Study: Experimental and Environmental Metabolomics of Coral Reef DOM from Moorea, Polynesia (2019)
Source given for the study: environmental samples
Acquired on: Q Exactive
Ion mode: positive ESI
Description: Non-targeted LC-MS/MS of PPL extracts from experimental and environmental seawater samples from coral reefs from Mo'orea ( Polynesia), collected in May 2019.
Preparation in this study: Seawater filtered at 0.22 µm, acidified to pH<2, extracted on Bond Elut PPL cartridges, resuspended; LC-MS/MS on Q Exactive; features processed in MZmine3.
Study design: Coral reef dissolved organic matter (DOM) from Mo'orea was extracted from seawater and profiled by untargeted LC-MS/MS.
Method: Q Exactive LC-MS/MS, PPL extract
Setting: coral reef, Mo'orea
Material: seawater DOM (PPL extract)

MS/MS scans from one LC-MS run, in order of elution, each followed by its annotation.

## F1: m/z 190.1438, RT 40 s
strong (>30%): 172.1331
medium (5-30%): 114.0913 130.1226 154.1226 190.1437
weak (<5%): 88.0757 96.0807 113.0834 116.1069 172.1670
C9H20NO3+; most likely C9H19NO3 as [M+H]+. No structure assigned.
Peaks: 114.0913 C6H12NO+ (C3H8O2 lost) | 130.1226 C7H16NO+ (C2H4O2 lost) | 154.1226 C9H16NO+ (2 H2O lost) | 172.1331 C9H18NO2+ (H2O lost) | 190.1437 C9H20NO3+ precursor

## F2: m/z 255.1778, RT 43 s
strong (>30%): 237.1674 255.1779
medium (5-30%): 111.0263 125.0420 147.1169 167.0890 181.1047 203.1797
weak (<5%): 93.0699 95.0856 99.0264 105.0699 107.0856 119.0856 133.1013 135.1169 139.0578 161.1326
Tentative composition C15H27OS+.
Peaks: 93.0699 C7H9+ | 95.0856 C7H11+ | 99.0264 C5H7S+ | 105.0699 C8H9+ | 107.0856 C8H11+ | 111.0263 C6H7S+ | 119.0856 C9H11+ | 125.0420 C7H9S+ | 135.1169 C10H15+ | 139.0578 C8H11S+ | 147.1169 C11H15+ | 161.1326 C12H17+ (C3H10OS lost) | 167.0890 C10H15S+ (C5H12O lost) | 181.1047 C11H17S+ (C4H10O lost) | 203.1797 C15H23+ (H4OS lost) | 237.1674 C15H25S+ (H2O lost) | 255.1779 C15H27OS+ precursor

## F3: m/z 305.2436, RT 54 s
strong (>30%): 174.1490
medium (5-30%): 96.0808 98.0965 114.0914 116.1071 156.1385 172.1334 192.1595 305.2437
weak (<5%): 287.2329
C15H33N2O4+; most likely C15H32N2O4 as [M+H]+. No structure assigned.
Peaks: 96.0808 C6H10N+ | 98.0965 C6H12N+ | 114.0914 C6H12NO+ | 116.1071 C6H14NO+ | 156.1385 C9H18NO+ | 172.1334 C9H18NO2+ | 174.1490 C9H20NO2+ | 192.1595 C9H22NO3+ | 305.2437 C15H33N2O4+ precursor
